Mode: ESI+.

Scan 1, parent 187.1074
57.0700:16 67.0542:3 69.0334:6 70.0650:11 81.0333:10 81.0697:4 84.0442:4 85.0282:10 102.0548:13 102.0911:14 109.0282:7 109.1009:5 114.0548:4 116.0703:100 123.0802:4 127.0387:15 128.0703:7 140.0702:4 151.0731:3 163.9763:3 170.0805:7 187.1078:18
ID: Ion C8H15N2O3+, likely [M+H]+ of C8H14N2O3; structure open. Likely class: Carboxylic acids and derivatives. Estimated probability 0.94. tR 0.4 min.
Structure candidates for C8H14N2O3 [M+H]+, most likely first: Alanyl-proline, CC(N)C(=O)N1CCCC1C(=O)O 0.34; 1-[2-(methylamino)acetyl]pyrrolidine-2-carboxylic acid, CNCC(=O)N1CCCC1C(=O)O 0.03; something else 0.63
Peaks: 57.0700 = C4H9+; 69.0334 = C4H5O+; 70.0650 = C4H8N+; 81.0333 = C5H5O+; 81.0697 = C6H9+; 85.0282 = C4H5O2+; 102.0548 = C4H8NO2+ loss of C4H7NO; 102.0911 = C5H12NO+ loss of C3H3NO2; 109.0282 = C6H5O2+ loss of C2H10N2O; 114.0548 = C5H8NO2+ loss of C3H7NO; 116.0703 = C5H10NO2+ loss of C3H5NO; 127.0387 = C6H7O3+ loss of C2H8N2; 128.0703 = C6H10NO2+ loss of C2H5NO; 170.0805 = C8H12NO3+ loss of NH3; 187.1078 = precursor

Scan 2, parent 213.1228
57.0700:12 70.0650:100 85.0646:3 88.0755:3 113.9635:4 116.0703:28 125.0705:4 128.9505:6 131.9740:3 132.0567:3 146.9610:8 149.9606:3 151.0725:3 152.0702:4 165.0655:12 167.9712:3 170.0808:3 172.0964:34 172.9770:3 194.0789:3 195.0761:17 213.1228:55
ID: Composition C10H17N2O3+; not identified further. Estimated probability 1.00. tR 0.4 min.
Peaks: 57.0700 = C4H9+; 70.0650 = C4H8N+; 116.0703 = C5H10NO2+ loss of C5H7NO; 125.0705 = C6H9N2O+ loss of C4H8O2; 165.0655 = C8H9N2O2+ loss of C2H8O; 172.0964 = C8H14NO3+ loss of C2H3N; 213.1228 = precursor

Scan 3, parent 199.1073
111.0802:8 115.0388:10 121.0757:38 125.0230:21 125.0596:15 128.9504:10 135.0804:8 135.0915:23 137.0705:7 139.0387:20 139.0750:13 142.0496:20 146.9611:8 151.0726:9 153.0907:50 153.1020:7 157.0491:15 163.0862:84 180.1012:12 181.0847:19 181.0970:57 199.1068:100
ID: Ion C9H15N2O3+, likely [M+H]+ of C9H14N2O3; structure open. Estimated probability 0.92. tR 0.5 min.
Structure candidates for C9H14N2O3 [M+H]+, most likely first: 2-Methyl-3-(2',3',4'-trihydroxybutyl)pyrazine, Cc1nccnc1CC(O)C(O)CO 0.44; 4-(6-methylpyrazin-2-yl)butane-1,2,3-triol, Cc1cncc(CC(O)C(O)CO)n1 0.11; something else 0.45
Peaks: 111.0802 = C7H11O+ loss of C2H4N2O2; 115.0388 = C5H7O3+ loss of C4H8N2; 121.0757 = C7H9N2+ loss of C2H6O3; 125.0230 = C6H5O3+ loss of C3H10N2; 125.0596 = C7H9O2+ loss of C2H6N2O; 135.0915 = C8H11N2+ loss of CH2O2 + H2O; 137.0705 = C7H9N2O+ loss of C2H6O2; 139.0387 = C7H7O3+ loss of C2H8N2; 139.0750 = C8H11O2+ loss of CH4N2O; 142.0496 = C6H8NO3+ loss of C3H7N; 153.1020 = C8H13N2O+ loss of CH2O2; 163.0862 = C9H11N2O+ loss of 2 H2O; 181.0970 = C9H13N2O2+ loss of H2O; 199.1068 = precursor

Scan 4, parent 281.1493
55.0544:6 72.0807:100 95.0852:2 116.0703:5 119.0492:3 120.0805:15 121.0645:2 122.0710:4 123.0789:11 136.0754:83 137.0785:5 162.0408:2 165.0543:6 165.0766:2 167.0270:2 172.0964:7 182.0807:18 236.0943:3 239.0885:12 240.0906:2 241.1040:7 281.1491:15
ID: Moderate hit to Val-Tyr, CC(C)C(N)C(=O)NC(Cc1ccc(O)cc1)C(=O)O; C14H20N2O4 as [M+H]+. The formula is firmer than the structure. The isomer Tyrosyl-Valine (CC(C)C(NC(=O)C(N)Cc1ccc(O)cc1)C(=O)O) fits about as well. tR 0.6 min.
Peaks: 55.0544 = C4H7+; 72.0807 = C4H10N+; 119.0492 = C8H7O+; 136.0754 = C8H10NO+; 165.0543 = C9H9O3+; 182.0807 = C9H12NO3+ loss of C5H9NO; 281.1491 = precursor

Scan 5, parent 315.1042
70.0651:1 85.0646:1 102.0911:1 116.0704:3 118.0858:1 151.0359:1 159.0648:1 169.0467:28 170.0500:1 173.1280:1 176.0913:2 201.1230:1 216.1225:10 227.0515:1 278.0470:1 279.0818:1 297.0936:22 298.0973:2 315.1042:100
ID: Composition C12H20NaO8+; not identified further. Estimated probability 0.96. tR 0.6 min.
Peaks: 151.0359 = C6H8NaO3+; 159.0648 = C7H11O4+; 169.0467 = C6H10NaO4+; 297.0936 = C12H18NaO7+ loss of H2O; 315.1042 = precursor

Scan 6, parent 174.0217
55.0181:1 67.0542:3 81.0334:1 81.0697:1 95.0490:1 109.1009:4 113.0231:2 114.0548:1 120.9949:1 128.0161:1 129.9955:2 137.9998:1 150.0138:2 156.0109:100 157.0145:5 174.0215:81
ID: Composition C6H8NO3S+; not identified further. Estimated probability 0.95. tR 0.7 min.
Peaks: 156.0109 = C6H6NO2S+ loss of H2O; 174.0215 = precursor

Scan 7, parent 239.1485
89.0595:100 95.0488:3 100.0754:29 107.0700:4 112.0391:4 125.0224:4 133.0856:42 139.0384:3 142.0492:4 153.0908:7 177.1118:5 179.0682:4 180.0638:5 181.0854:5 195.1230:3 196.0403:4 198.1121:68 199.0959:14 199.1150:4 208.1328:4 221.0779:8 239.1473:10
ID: Composition C10H23O6+; not identified further. May be an in-source fragment. Estimated probability 0.97. tR 0.8 min.
Peaks: 89.0595 = C4H9O2+; 133.0856 = C6H13O3+; 153.0908 = C9H13O2+ loss of CH10O4; 177.1118 = C8H17O4+ loss of C2H6O2; 239.1473 = precursor

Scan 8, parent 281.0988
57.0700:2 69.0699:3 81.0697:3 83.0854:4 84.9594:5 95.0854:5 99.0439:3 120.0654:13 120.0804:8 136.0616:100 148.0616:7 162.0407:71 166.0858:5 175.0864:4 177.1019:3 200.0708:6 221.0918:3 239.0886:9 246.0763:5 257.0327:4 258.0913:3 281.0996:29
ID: Ion C10H13N6O4+, likely [M+H]+ of C10H12N6O4; structure open. Estimated probability 0.96. tR 0.9 min.
Structure candidates for C10H12N6O4 [M+H]+, most likely first: 3-hydroxy-2-(7H-purin-6-ylcarbamoylamino)butanoic acid, CC(O)C(NC(=O)Nc1ncnc2nc[nH]c12)C(=O)O 0.47; something else 0.53
Peaks: 83.0854 = C6H11+; 120.0654 = C4H10NO3+; 136.0616 = C5H6N5+; 148.0616 = C6H6N5+; 162.0407 = C6H4N5O+; 239.0886 = C8H11N6O3+ loss of C2H2O; 281.0996 = precursor

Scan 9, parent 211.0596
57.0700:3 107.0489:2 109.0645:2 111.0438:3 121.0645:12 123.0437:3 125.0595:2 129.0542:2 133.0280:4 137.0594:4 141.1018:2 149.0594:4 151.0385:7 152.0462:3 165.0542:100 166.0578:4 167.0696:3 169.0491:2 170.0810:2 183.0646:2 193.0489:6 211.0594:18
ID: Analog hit: methyl 4,6-dihydroxy-2,3-dimethylbenzoate | COC(=O)c1c(O)cc(O)c(C)c1C | [M+H]+ | delta +13.9793 | +O -H2. 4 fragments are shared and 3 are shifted. So [M+H]+ of C10H10O5. Treat the relationship as a lead only. tR 1.0 min.
Peaks: 107.0489 = C7H7O+; 109.0645 = C7H9O+; 123.0437 = C7H7O2+ loss of C3H4O3; 137.0594 = C8H9O2+ loss of C2H2O3; 151.0385 = C8H7O3+ loss of C2H4O2; 165.0542 = C9H9O3+ loss of CH2O2; 211.0594 = precursor

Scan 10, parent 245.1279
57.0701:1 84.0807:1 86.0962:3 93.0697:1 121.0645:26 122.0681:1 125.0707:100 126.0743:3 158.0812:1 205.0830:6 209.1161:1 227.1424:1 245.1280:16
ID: Best ion formula, uncertain: C14H17N2O2+. Estimated probability 0.85. tR 2.8 min.
Peaks: 121.0645 = C8H9O+; 125.0707 = C6H9N2O+; 245.1280 = precursor

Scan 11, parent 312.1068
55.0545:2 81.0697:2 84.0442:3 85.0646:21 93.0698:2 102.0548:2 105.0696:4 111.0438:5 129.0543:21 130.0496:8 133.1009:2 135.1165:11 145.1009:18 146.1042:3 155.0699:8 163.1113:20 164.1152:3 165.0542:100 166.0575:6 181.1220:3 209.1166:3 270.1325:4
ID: Composition C14H18NO7+; not identified further. Estimated probability 0.99. tR 3.3 min.
Peaks: 85.0646 = C5H9O+; 105.0696 = C8H9+; 111.0438 = C6H7O2+; 129.0543 = C6H9O3+; 130.0496 = C5H8NO3+; 135.1165 = C10H15+; 145.1009 = C11H13+; 155.0699 = C8H11O3+; 163.1113 = C11H15O+; 165.0542 = C9H9O3+

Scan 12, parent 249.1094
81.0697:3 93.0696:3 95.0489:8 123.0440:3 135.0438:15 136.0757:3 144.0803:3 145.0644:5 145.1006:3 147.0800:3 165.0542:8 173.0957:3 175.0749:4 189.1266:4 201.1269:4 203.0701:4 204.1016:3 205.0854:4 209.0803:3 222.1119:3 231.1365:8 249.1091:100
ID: Composition C12H18NaO4+; not identified further. This ion alone may not settle the call. Estimated probability 0.94. tR 3.6 min.
Peaks: 81.0697 = C6H9+; 93.0696 = C7H9+; 95.0489 = C6H7O+; 123.0440 = C7H7O2+; 135.0438 = C8H7O2+; 145.0644 = C10H9O+; 145.1006 = C11H13+; 147.0800 = C10H11O+; 165.0542 = C9H9O3+ loss of C3H9NaO; 173.0957 = C12H13O+ loss of H5NaO3; 175.0749 = C11H11O2+ loss of CH7NaO2; 249.1091 = precursor

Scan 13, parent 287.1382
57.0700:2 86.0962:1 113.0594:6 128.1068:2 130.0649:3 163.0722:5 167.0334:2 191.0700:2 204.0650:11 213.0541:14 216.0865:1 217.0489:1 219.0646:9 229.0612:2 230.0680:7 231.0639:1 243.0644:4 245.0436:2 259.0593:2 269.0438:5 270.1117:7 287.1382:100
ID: Composition C16H19N2O3+; not identified further. Estimated probability 0.96. tR 3.6 min.
Peaks: 57.0700 = C4H9+; 86.0962 = C5H12N+; 113.0594 = C6H9O2+; 128.1068 = C7H14NO+; 130.0649 = C9H8N+; 191.0700 = C11H11O3+ loss of C5H8N2; 204.0650 = C11H10NO3+ loss of C5H9N; 213.0541 = C13H9O3+ loss of C3H10N2; 229.0612 = C12H9N2O3+ loss of C4H10; 230.0680 = C12H10N2O3+•; 270.1117 = C16H16NO3+ loss of NH3; 287.1382 = precursor

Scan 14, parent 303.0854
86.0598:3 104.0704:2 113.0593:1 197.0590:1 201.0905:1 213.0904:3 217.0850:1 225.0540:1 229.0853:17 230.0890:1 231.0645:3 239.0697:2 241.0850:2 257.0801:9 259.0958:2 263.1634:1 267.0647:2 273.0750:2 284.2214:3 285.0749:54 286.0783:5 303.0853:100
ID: Level 3: related to the [M+H]+ ion of (R)Semivioxanthin, COc1cc(O)c2c(O)c3c(cc2c1)CC(C)OC3=O, with +CO (+27.9949 Da). 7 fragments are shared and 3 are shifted. That gives C16H14O6 ([M+H]+). The scaffold is a hypothesis. tR 4.1 min.
Peaks: 197.0590 = C13H9O2+; 201.0905 = C13H13O2+; 225.0540 = C14H9O3+ loss of C2H6O3; 229.0853 = C14H13O3+ loss of C2H2O3; 239.0697 = C15H11O3+ loss of CH2O2 + H2O; 257.0801 = C15H13O4+ loss of CH2O2; 267.0647 = C16H11O4+ loss of 2 H2O; 285.0749 = C16H13O5+ loss of H2O; 303.0853 = precursor

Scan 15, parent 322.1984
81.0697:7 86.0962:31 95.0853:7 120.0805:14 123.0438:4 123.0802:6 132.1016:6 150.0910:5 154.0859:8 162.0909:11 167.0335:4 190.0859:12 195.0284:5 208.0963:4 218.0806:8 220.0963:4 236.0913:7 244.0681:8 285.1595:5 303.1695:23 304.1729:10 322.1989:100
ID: Composition C16H29NNaO4+; not identified further. This ion alone may not settle the call. Estimated probability 0.97. tR 4.3 min.
Peaks: 81.0697 = C6H9+; 86.0962 = C5H12N+; 95.0853 = C7H11+; 120.0805 = C8H10N+; 123.0438 = C7H7O2+; 123.0802 = C8H11O+; 132.1016 = C6H14NO2+; 150.0910 = C9H12NO+; 154.0859 = C8H12NO2+; 162.0909 = C10H12NO+; 322.1989 = precursor

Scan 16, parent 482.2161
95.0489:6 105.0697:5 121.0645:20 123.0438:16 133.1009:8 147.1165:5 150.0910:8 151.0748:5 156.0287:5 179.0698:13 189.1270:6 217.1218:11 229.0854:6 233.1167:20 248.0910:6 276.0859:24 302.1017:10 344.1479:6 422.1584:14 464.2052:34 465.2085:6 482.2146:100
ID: Best ion formula, uncertain: C27H32NO7+. Estimated probability 0.87. tR 4.3 min.
Peaks: 95.0489 = C6H7O+; 105.0697 = C8H9+; 121.0645 = C8H9O+; 123.0438 = C7H7O2+; 133.1009 = C10H13+; 147.1165 = C11H15+; 150.0910 = C9H12NO+; 151.0748 = C9H11O2+; 156.0287 = C6H6NO4+; 179.0698 = C10H11O3+; 189.1270 = C13H17O+; 217.1218 = C14H17O2+; 229.0854 = C14H13O3+; 233.1167 = C14H17O3+; 248.0910 = C13H14NO4+; 276.0859 = C14H14NO5+; 302.1017 = C16H16NO5+; 344.1479 = C19H22NO5+; 422.1584 = C24H24NO6+ loss of C3H8O; 464.2052 = C27H30NO6+ loss of H2O; 482.2146 = precursor

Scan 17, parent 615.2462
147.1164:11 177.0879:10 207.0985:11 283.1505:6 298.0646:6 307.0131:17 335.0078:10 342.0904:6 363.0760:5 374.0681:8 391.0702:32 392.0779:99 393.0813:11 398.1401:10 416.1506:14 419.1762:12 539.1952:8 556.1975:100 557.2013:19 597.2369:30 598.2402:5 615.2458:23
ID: Level 4: C36H33F3N2O4 | [M+H]+. tR 4.5 min.
Peaks: 147.1164 = C11H15+; 177.0879 = C9H12F3+; 556.1975 = C33H27F3N2O3+•; 597.2369 = C36H32F3N2O3+ loss of H2O; 615.2458 = precursor

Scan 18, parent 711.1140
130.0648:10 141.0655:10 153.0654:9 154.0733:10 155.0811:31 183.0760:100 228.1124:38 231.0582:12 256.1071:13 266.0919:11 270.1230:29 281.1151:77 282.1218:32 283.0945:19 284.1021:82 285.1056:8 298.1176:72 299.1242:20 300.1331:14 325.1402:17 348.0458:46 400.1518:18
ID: Composition C21H29N8O16P2+; not identified further. Estimated probability 1.00. tR 5.7 min.
Peaks: 141.0655 = C6H9N2O2+; 183.0760 = C8H11N2O3+

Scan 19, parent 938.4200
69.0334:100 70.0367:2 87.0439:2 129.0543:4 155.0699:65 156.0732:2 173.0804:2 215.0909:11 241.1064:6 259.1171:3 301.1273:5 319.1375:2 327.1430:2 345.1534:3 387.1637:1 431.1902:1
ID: Ion C42H68NO22+, likely [M+NH4]+ of C42H64O22; structure open. Likely class: Carboxylic acids and derivatives. Estimated probability 0.92. tR 6.6 min.
Structure candidates for C42H64O22 [M+NH4]+, most likely first: CC(=O)OC(C)CC(=O)OC(C)CC(=O)OC(C)CC(=O)OC(C)CC(=O)OC(C)CC(=O)OC(C)CC(=O)OC(C)CC(=O)OC(C)CC(=O)OC(C)CC(=O)OC(C)CC(=O)O (in silico) 0.22; something else 0.78
Peaks: 69.0334 = C4H5O+; 155.0699 = C8H11O3+; 215.0909 = C10H15O5+; 241.1064 = C12H17O5+; 301.1273 = C14H21O7+

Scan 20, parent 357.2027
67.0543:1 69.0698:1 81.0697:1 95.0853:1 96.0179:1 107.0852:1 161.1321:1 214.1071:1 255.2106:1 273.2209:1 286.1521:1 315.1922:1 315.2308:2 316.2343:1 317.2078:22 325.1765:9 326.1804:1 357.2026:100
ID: Ion C20H30NaO4+, likely [M+Na]+ of C20H30O4; structure open. Estimated probability 0.95. tR 6.9 min.
Structure candidates for C20H30O4 [M+Na]+, most likely first: COC1CC(=O)C2(CC(=O)OC2C=C(C)CCC=C(C)C)CC1C 0.08; COC(=O)C1C(=O)CC(=O)CC1(C)CCC=C(C)CCC=C(C)C 0.04; something else 0.88
Peaks: 69.0698 = C5H9+; 161.1321 = C12H17+; 273.2209 = C19H29O+ loss of CHNaO3; 315.1922 = C18H28NaO3+ loss of C2H2O; 325.1765 = C19H26NaO3+ loss of CH4O; 357.2026 = precursor

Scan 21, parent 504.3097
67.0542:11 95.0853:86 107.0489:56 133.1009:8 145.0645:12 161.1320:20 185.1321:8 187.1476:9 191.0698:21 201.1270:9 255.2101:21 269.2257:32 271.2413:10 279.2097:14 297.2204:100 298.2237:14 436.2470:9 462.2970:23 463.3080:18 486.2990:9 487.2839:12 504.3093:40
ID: Composition C32H42NO4+; not identified further. Estimated probability 0.99. tR 7.5 min.
Peaks: 67.0542 = C5H7+; 95.0853 = C7H11+; 107.0489 = C7H7O+; 133.1009 = C10H13+; 145.0645 = C10H9O+; 161.1320 = C12H17+; 185.1321 = C14H17+; 187.1476 = C14H19+; 191.0698 = C11H11O3+; 201.1270 = C14H17O+; 255.2101 = C19H27+; 269.2257 = C20H29+; 271.2413 = C20H31+; 279.2097 = C21H27+; 297.2204 = C21H29O+; 436.2470 = C27H34NO4+ loss of C5H8; 463.3080 = C30H41NO3+•; 486.2990 = C32H40NO3+ loss of H2O; 487.2839 = C32H39O4+ loss of NH3; 504.3093 = precursor

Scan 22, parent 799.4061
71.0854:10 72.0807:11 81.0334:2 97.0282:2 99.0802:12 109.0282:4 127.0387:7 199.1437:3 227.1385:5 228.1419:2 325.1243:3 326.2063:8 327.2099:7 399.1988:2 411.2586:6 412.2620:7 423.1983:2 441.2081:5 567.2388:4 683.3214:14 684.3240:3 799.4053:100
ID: Ion C38H64NaO16+, likely [M+Na]+ of C38H64O16; structure open. Estimated probability 0.93. tR 7.6 min.
Peaks: 71.0854 = C5H11+; 81.0334 = C5H5O+; 97.0282 = C5H5O2+; 99.0802 = C6H11O+; 109.0282 = C6H5O2+; 127.0387 = C6H7O3+; 325.1243 = C14H22NaO7+; 327.2099 = C25H27+; 399.1988 = C18H32NaO8+; 411.2586 = C19H39O9+; 423.1983 = C20H32NaO8+; 441.2081 = C20H34NaO9+; 567.2388 = C26H40NaO12+; 683.3214 = C32H52NaO14+; 799.4053 = precursor

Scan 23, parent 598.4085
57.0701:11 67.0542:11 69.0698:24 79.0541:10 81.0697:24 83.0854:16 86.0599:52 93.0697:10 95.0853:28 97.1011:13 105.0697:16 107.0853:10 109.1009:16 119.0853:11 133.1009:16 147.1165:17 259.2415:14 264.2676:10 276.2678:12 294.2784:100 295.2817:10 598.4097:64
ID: Composition C36H56NO6+; not identified further. Estimated probability 0.94. tR 7.6 min.
Peaks: 57.0701 = C4H9+; 67.0542 = C5H7+; 69.0698 = C5H9+; 79.0541 = C6H7+; 81.0697 = C6H9+; 83.0854 = C6H11+; 86.0599 = C4H8NO+; 93.0697 = C7H9+; 95.0853 = C7H11+; 97.1011 = C7H13+; 105.0697 = C8H9+; 107.0853 = C8H11+; 109.1009 = C8H13+; 119.0853 = C9H11+; 133.1009 = C10H13+; 147.1165 = C11H15+; 259.2415 = C19H31+; 264.2676 = C18H34N+; 276.2678 = C19H34N+; 294.2784 = C19H36NO+; 598.4097 = precursor

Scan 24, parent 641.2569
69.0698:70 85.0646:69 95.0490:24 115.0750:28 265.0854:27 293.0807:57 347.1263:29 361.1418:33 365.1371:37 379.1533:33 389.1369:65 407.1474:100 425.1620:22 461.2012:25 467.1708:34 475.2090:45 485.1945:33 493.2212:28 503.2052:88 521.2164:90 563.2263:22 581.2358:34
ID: Ion C34H41O12+, likely [M+H]+ of C34H40O12; structure open. Estimated probability 0.93. tR 7.7 min.
Structure candidates for C34H40O12 [M+H]+, most likely first: Cochliodone J, CC(=O)OC1(C)C(=O)C2=C(CC3(CCCC(C)O3)OC2)C(=C2C(=O)C(C)(OC(C)=O)C(=O)C3=C2CC2(CCCC(C)O2)OC3)C1=O 0.35; CC(=O)OC1(C)C(=O)C2=COC(CCCC(C)O)=CC2=C(C2=C3CC4(CCCC(C)O4)OC=C3C(O)C(C)(OC(C)=O)C2=O)C1=O (in silico) 0.03; something else 0.62
Peaks: 69.0698 = C5H9+; 85.0646 = C5H9O+; 95.0490 = C6H7O+; 115.0750 = C6H11O2+; 265.0854 = C17H13O3+; 293.0807 = C18H13O4+; 347.1263 = C22H19O4+; 361.1418 = C23H21O4+; 365.1371 = C22H21O5+; 379.1533 = C23H23O5+; 389.1369 = C24H21O5+; 407.1474 = C24H23O6+; 461.2012 = C21H33O11+; 475.2090 = C29H31O6+; 493.2212 = C29H33O7+; 503.2052 = C30H31O7+; 521.2164 = C30H33O8+; 563.2263 = C32H35O9+ loss of C2H6O3; 581.2358 = C32H37O10+ loss of C2H4O2

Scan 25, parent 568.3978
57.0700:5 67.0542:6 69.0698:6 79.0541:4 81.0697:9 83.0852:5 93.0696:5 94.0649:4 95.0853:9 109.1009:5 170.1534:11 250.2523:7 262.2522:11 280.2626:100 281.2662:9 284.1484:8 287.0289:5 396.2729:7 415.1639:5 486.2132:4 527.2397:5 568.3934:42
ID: Best ion formula, uncertain: C35H54NO5+. Estimated probability 0.81. tR 8.9 min.
Peaks: 57.0700 = C4H9+; 67.0542 = C5H7+; 69.0698 = C5H9+; 79.0541 = C6H7+; 81.0697 = C6H9+; 83.0852 = C6H11+; 93.0696 = C7H9+; 94.0649 = C6H8N+; 95.0853 = C7H11+; 109.1009 = C8H13+; 170.1534 = C10H20NO+; 250.2523 = C17H32N+; 262.2522 = C18H32N+; 280.2626 = C18H34NO+; 284.1484 = C14H22NO5+; 396.2729 = C22H38NO5+; 568.3934 = precursor

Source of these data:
MS platform: Q Exactive
Study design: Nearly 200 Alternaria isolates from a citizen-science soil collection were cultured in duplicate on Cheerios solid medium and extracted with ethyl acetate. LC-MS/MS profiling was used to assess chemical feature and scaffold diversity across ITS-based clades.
Run type: pooled QC
Method: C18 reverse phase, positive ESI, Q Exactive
Study: Chemical and Genetic Fungal Diversity
